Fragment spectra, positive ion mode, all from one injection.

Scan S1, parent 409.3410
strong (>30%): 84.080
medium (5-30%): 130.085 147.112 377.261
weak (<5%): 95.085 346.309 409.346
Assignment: C24H45N2O3+; most likely C24H44N2O3 as [M+H]+. No structure assigned. Estimated probability 0.97. RT 753 s.
Peak assignments: 346.309: C23H40NO+ (loss of CH5NO2) | 147.112: C6H15N2O2+ | 130.085: C6H12NO2+ | 84.080: C5H10N+

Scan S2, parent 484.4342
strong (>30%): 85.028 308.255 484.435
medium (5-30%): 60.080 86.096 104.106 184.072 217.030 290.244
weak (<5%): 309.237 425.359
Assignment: Lipid: CAR 22:0 (C29H57NO4, [M+H]+). RT 753 s.
Peak assignments: 484.435: C29H58NO4+ precursor | 425.359: C26H49O4+ (loss of C3H9N) | 104.106: C5H14NO+ | 86.096: C5H12N+ | 85.028: C4H5O2+ | 60.080: C3H10N+

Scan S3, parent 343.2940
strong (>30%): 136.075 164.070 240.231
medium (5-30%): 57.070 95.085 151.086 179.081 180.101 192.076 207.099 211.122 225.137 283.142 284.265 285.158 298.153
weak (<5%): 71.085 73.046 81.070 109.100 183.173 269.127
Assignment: The ion is C19H39N2O3+. Estimated probability 1.00. RT 756 s.
Peak assignments: 240.231: C15H30NO+ (loss of C4H9NO2) | 180.101: C10H14NO2+ (loss of C9H25NO) | 151.086: C8H11N2O+ (loss of C11H28O2) | 136.075: C8H10NO+ | 95.085: C7H11+ | 71.085: C5H11+ | 57.070: C4H9+

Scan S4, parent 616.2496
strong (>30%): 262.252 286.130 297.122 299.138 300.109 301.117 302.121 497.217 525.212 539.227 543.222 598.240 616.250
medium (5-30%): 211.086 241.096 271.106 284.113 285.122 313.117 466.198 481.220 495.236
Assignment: C34H33F3N5O3+ fits the precursor and fragments; [M+H]+ of C34H32F3N5O3. Structure not assigned. RT 757 s.
Peak assignments: 616.250: C34H33F3N5O3+ precursor | 598.240: C34H31F3N5O2+ (loss of H2O) | 543.222: C33H30F3N2O2+ (loss of CH3N3O) | 525.212: C33H28F3N2O+ (loss of CH5N3O2) | 497.217: C32H28F3N2+ (loss of C2H5N3O3) | 495.236: C30H31N4O3+ (loss of C4H2F3N) | 481.220: C29H29N4O3+ (loss of C5H4F3N) | 466.198: C31H24N5+ (loss of C3H9F3O3) | 313.117: C20H16F3+ | 302.121: C14H17F3N2O2+• | 301.117: C19H16F3+ | 300.109: C19H15F3+• | 299.138: C17H19N2O3+ | 297.122: C17H17N2O3+ | 286.130: C11H17FN5O3+ | 285.122: C16H17N2O3+ | 271.106: C15H15N2O3+

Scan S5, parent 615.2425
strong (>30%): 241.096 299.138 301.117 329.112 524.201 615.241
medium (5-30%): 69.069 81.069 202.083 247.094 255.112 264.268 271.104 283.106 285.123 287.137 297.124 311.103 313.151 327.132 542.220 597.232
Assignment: C33H35N4O8+; most likely C33H34N4O8 as [M+H]+. No structure assigned. Estimated probability 0.93. RT 758 s.
Peak assignments: 615.241: C33H35N4O8+ precursor | 597.232: C33H33N4O7+ (loss of H2O) | 327.132: C18H19N2O4+ | 311.103: C20H13N3O+• | 301.117: C16H17N2O4+ | 287.137: C16H19N2O3+ | 283.106: C16H15N2O3+ | 247.094: C12H13N3O3+• | 241.096: C14H13N2O2+ | 202.083: C10H10N4O+• | 81.069: C6H9+ | 69.069: C5H9+

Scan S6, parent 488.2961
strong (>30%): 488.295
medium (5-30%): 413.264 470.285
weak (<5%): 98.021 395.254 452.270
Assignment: [M+Na]+ of glycocholic acid (C26H43NO6); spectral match. CC(CCC(=O)NCC(=O)O)C1CCC2C3C(O)CC4CC(O)CCC4(C)C3CC(O)C12C. RT 758 s.
Peak assignments: 488.295: C26H43NNaO6+ precursor | 470.285: C26H41NNaO5+ (loss of H2O) | 413.264: C24H38NaO4+ (loss of C2H5NO2) | 395.254: C26H35O3+ (loss of H8NNaO3) | 98.021: C2H5NNaO2+

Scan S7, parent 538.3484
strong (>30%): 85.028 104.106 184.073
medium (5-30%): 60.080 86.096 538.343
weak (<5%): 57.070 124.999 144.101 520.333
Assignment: C26H53NO8P+; most likely C26H52NO8P as [M+H]+. No structure assigned. Estimated probability 0.96. RT 760 s.
Peak assignments: 538.343: C26H53NO8P+ precursor | 184.073: C5H15NO4P+ | 104.106: C5H14NO+ | 86.096: C5H12N+ | 85.028: C4H5O2+ | 60.080: C3H10N+ | 57.070: C4H9+

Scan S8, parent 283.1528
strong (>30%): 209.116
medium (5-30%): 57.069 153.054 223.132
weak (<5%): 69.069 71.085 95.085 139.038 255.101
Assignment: C15H23O5+; most likely C15H22O5 as [M+H]+. No structure assigned. Estimated probability 0.98. RT 761 s.
Peak assignments: 223.132: C13H19O3+ (loss of C2H4O2) | 209.116: C12H17O3+ (loss of C3H6O2) | 153.054: C8H9O3+ (loss of C7H14O2) | 139.038: C7H7O3+ (loss of C8H16O2) | 57.069: C4H9+
Structure candidates for C15H22O5 [M+H]+, most likely first: CCCCCc1cc(C(=O)OC)c(CCC(=O)OC)o1 18% | something else 82%

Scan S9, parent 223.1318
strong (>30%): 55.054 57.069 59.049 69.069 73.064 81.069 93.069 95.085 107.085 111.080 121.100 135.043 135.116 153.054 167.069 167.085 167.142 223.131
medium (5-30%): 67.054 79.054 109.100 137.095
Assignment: The ion is C13H19O3+. Estimated probability 0.99. RT 761 s.
Peak assignments: 223.131: C13H19O3+ precursor | 167.142: C11H19O+ (loss of C2O2) | 167.069: C9H11O3+ (loss of C4H8) | 153.054: C8H9O3+ (loss of C5H10) | 137.095: C9H13O+ (loss of C4H6O2) | 135.116: C10H15+ (loss of C3H4O3) | 135.043: C8H7O2+ (loss of C5H12O) | 121.100: C9H13+ (loss of C4H6O3) | 111.080: C7H11O+ (loss of C6H8O2) | 109.100: C8H13+ (loss of C5H6O3) | 107.085: C8H11+ (loss of C5H8O3) | 95.085: C7H11+ (loss of C6H8O3) | 93.069: C7H9+ (loss of C6H10O3) | 81.069: C6H9+ (loss of C7H10O3) | 79.054: C6H7+ (loss of C7H12O3) | 73.064: C4H9O+ (loss of C9H10O2) | 69.069: C5H9+ (loss of C8H10O3) | 67.054: C5H7+ (loss of C8H12O3) | 59.049: C3H7O+ (loss of C10H12O2) | 57.069: C4H9+ (loss of C9H10O3) | 55.054: C4H7+ (loss of C9H12O3)

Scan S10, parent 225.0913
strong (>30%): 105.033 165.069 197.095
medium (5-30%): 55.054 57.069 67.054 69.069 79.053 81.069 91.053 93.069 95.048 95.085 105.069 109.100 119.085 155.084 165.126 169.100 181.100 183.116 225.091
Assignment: The ion is C15H13O2+. Estimated probability 1.00. RT 761 s.
Peak assignments: 225.091: C15H13O2+ precursor | 197.095: C14H13O+ (loss of CO) | 181.100: C14H13+ (loss of CO2) | 169.100: C13H13+ (loss of C2O2) | 165.069: C13H9+ (loss of C2H4O2) | 155.084: C12H11+ (loss of C3H2O2) | 105.069: C8H9+ (loss of C7H4O2) | 105.033: C7H5O+ (loss of C8H8O) | 95.048: C6H7O+ (loss of C9H6O) | 93.069: C7H9+ (loss of C8H4O2) | 91.053: C7H7+ (loss of C8H6O2) | 79.053: C6H7+ (loss of C9H6O2) | 67.054: C5H7+ (loss of C10H6O2) | 55.054: C4H7+ (loss of C11H6O2)

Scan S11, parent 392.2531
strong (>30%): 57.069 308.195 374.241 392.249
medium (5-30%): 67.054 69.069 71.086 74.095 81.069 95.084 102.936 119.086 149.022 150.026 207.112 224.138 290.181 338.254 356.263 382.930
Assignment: No confident match or formula. RT 762 s.

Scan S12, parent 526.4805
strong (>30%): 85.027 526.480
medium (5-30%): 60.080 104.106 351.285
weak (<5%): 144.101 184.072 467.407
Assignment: [M+H]+ of CAR 25:0, C32H63NO4 (rule-based lipid annotation). RT 763 s.
Peak assignments: 526.480: C32H64NO4+ precursor | 104.106: C5H14NO+ | 85.027: C4H5O2+ | 60.080: C3H10N+

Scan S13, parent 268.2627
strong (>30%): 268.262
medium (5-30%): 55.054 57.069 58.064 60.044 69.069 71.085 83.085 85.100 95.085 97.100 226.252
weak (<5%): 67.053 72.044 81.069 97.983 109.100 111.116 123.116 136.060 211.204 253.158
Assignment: The ion is C17H34NO+. Estimated probability 1.00. RT 764 s.
Peak assignments: 268.262: C17H34NO+ precursor | 226.252: C15H32N+ (loss of C2H2O) | 211.204: C14H27O+ (loss of C3H7N) | 123.116: C9H15+ (loss of C8H19NO) | 111.116: C8H15+ (loss of C9H19NO) | 109.100: C8H13+ (loss of C9H21NO) | 97.100: C7H13+ (loss of C10H21NO) | 95.085: C7H11+ (loss of C10H23NO) | 85.100: C6H13+ (loss of C11H21NO) | 83.085: C6H11+ (loss of C11H23NO) | 81.069: C6H9+ (loss of C11H25NO) | 72.044: C3H6NO+ (loss of C14H28) | 71.085: C5H11+ (loss of C12H23NO) | 69.069: C5H9+ (loss of C12H25NO) | 67.053: C5H7+ | 60.044: C2H6NO+ | 58.064: C3H8N+ | 57.069: C4H9+ | 55.054: C4H7+

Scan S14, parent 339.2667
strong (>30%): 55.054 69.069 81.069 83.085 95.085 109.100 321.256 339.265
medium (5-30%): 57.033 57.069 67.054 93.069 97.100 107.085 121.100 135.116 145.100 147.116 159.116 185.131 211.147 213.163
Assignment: The ion is C24H35O+. Estimated probability 0.98. RT 765 s.
Peak assignments: 339.265: C24H35O+ precursor | 321.256: C24H33+ (loss of H2O) | 213.163: C16H21+ (loss of C8H14O) | 211.147: C16H19+ (loss of C8H16O) | 185.131: C14H17+ (loss of C10H18O) | 159.116: C12H15+ (loss of C12H20O) | 147.116: C11H15+ (loss of C13H20O) | 145.100: C11H13+ (loss of C13H22O) | 135.116: C10H15+ | 121.100: C9H13+ | 109.100: C8H13+ | 107.085: C8H11+ | 97.100: C7H13+ | 95.085: C7H11+ | 93.069: C7H9+ | 83.085: C6H11+ | 81.069: C6H9+ | 69.069: C5H9+ | 67.054: C5H7+ | 57.069: C4H9+ | 57.033: C3H5O+ | 55.054: C4H7+

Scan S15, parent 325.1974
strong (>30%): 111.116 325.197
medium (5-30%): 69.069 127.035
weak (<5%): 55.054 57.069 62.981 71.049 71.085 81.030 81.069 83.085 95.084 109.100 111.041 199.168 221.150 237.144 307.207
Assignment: C16H30NaO5+; most likely C16H30O5 as [M+Na]+. No structure assigned. Likely class: Carboxylic acids and derivatives. Estimated probability 0.97. RT 765 s.
Peak assignments: 325.197: C16H30NaO5+ precursor | 237.144: C12H22NaO3+ (loss of C4H8O2) | 199.168: C12H23O2+ (loss of C4H7NaO3) | 127.035: C4H8NaO3+ (loss of C12H22O2) | 111.116: C8H15+ | 111.041: C4H8NaO2+ | 95.084: C7H11+ | 81.069: C6H9+ | 81.030: C3H6NaO+ | 69.069: C5H9+ | 57.069: C4H9+ | 55.054: C4H7+

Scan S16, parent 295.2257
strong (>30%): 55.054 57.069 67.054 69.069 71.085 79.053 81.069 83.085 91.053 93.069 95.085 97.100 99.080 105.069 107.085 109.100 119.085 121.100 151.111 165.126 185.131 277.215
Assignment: C18H30O3, seen as [M+H]+: FA 18:3;O. RT 766 s.
Peak assignments: 165.126: C11H17O+ (loss of C7H14O2) | 151.111: C10H15O+ (loss of C8H16O2) | 121.100: C9H13+ (loss of C9H18O3) | 119.085: C9H11+ (loss of C9H20O3) | 109.100: C8H13+ (loss of C10H18O3) | 107.085: C8H11+ (loss of C10H20O3) | 105.069: C8H9+ (loss of C10H22O3) | 99.080: C6H11O+ (loss of C12H20O2) | 97.100: C7H13+ (loss of C11H18O3) | 95.085: C7H11+ | 93.069: C7H9+ | 91.053: C7H7+ | 83.085: C6H11+ | 81.069: C6H9+ | 79.053: C6H7+ | 71.085: C5H11+ | 69.069: C5H9+ | 67.054: C5H7+ | 57.069: C4H9+ | 55.054: C4H7+

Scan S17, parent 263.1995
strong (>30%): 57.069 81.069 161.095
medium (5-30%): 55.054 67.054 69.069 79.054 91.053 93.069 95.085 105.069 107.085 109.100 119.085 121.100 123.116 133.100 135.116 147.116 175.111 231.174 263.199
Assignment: The ion is C17H27O2+. Estimated probability 1.00. RT 771 s.
Peak assignments: 263.199: C17H27O2+ precursor | 175.111: C12H15O+ (loss of C5H12O) | 161.095: C11H13O+ (loss of C6H14O) | 147.116: C11H15+ (loss of C6H12O2) | 135.116: C10H15+ (loss of C7H12O2) | 133.100: C10H13+ (loss of C7H14O2) | 123.116: C9H15+ (loss of C8H12O2) | 121.100: C9H13+ (loss of C8H14O2) | 119.085: C9H11+ (loss of C8H16O2) | 109.100: C8H13+ (loss of C9H14O2) | 107.085: C8H11+ (loss of C9H16O2) | 105.069: C8H9+ (loss of C9H18O2) | 95.085: C7H11+ (loss of C10H16O2) | 93.069: C7H9+ (loss of C10H18O2) | 91.053: C7H7+ (loss of C10H20O2) | 81.069: C6H9+ (loss of C11H18O2) | 79.054: C6H7+ (loss of C11H20O2) | 69.069: C5H9+ (loss of C12H18O2) | 67.054: C5H7+ (loss of C12H20O2) | 57.069: C4H9+ | 55.054: C4H7+

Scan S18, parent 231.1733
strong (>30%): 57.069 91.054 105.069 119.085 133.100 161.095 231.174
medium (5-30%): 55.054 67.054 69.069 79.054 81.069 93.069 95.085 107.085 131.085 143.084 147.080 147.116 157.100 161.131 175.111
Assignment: The ion is C16H23O+. Possibly formed in the source. Estimated probability 1.00. Co-elutes with S17, which gives this ion as a fragment: possibly formed in the source. RT 771 s.
Peak assignments: 231.174: C16H23O+ precursor | 175.111: C12H15O+ (loss of C4H8) | 161.131: C12H17+ (loss of C4H6O) | 161.095: C11H13O+ (loss of C5H10) | 157.100: C12H13+ (loss of C4H10O) | 147.116: C11H15+ (loss of C5H8O) | 147.080: C10H11O+ (loss of C6H12) | 143.084: C11H11+ (loss of C5H12O) | 133.100: C10H13+ (loss of C6H10O) | 131.085: C10H11+ (loss of C6H12O) | 119.085: C9H11+ (loss of C7H12O) | 107.085: C8H11+ (loss of C8H12O) | 105.069: C8H9+ (loss of C8H14O) | 95.085: C7H11+ (loss of C9H12O) | 93.069: C7H9+ (loss of C9H14O) | 91.054: C7H7+ (loss of C9H16O) | 81.069: C6H9+ (loss of C10H14O) | 79.054: C6H7+ (loss of C10H16O) | 69.069: C5H9+ (loss of C11H14O) | 67.054: C5H7+ (loss of C11H16O) | 57.069: C4H9+ (loss of C12H14O) | 55.054: C4H7+ (loss of C12H16O)

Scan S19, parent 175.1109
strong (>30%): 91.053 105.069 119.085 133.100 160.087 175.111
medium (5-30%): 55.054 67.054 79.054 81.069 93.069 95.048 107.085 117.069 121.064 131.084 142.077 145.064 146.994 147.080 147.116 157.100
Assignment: The ion is C12H15O+. Estimated probability 1.00. Co-elutes with S17, which gives this ion as a fragment: possibly formed in the source. RT 771 s.
Peak assignments: 175.111: C12H15O+ precursor | 160.087: C11H12O+• | 157.100: C12H13+ (loss of H2O) | 147.116: C11H15+ (loss of CO) | 147.080: C10H11O+ (loss of C2H4) | 145.064: C10H9O+ (loss of C2H6) | 142.077: C11H10+• | 133.100: C10H13+ (loss of C2H2O) | 131.084: C10H11+ (loss of C2H4O) | 121.064: C8H9O+ (loss of C4H6) | 119.085: C9H11+ (loss of C3H4O) | 117.069: C9H9+ (loss of C3H6O) | 107.085: C8H11+ (loss of C4H4O) | 105.069: C8H9+ (loss of C4H6O) | 95.048: C6H7O+ (loss of C6H8) | 93.069: C7H9+ (loss of C5H6O) | 91.053: C7H7+ (loss of C5H8O) | 81.069: C6H9+ (loss of C6H6O) | 79.054: C6H7+ (loss of C6H8O) | 67.054: C5H7+ (loss of C7H8O) | 55.054: C4H7+ (loss of C8H8O)

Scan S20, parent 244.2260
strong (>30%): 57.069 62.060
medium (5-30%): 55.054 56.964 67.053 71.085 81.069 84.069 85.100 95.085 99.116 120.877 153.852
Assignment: Lipid: NAE 12:0 (C14H29NO2, [M+H]+). RT 771 s.
Peak assignments: 99.116: C7H15+ (loss of C7H15NO2) | 95.085: C7H11+ (loss of C7H19NO2) | 85.100: C6H13+ (loss of C8H17NO2) | 81.069: C6H9+ (loss of C8H21NO2) | 71.085: C5H11+ (loss of C9H19NO2) | 67.053: C5H7+ (loss of C9H23NO2) | 62.060: C2H8NO+ (loss of C12H22O) | 57.069: C4H9+ (loss of C10H21NO2) | 55.054: C4H7+ (loss of C10H23NO2)

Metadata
Sample origin: Homo sapiens
Acquired on: Orbitrap Fusion Lumos
Study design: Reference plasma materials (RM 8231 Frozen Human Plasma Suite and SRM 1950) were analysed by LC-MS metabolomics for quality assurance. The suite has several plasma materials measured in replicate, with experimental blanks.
Sample: group: suite 1 material B; material: plasma (NIST RM 8231 suite); extract: cold ethanol protein precipitation; method: C18 HSS T3, positive mode
Dataset: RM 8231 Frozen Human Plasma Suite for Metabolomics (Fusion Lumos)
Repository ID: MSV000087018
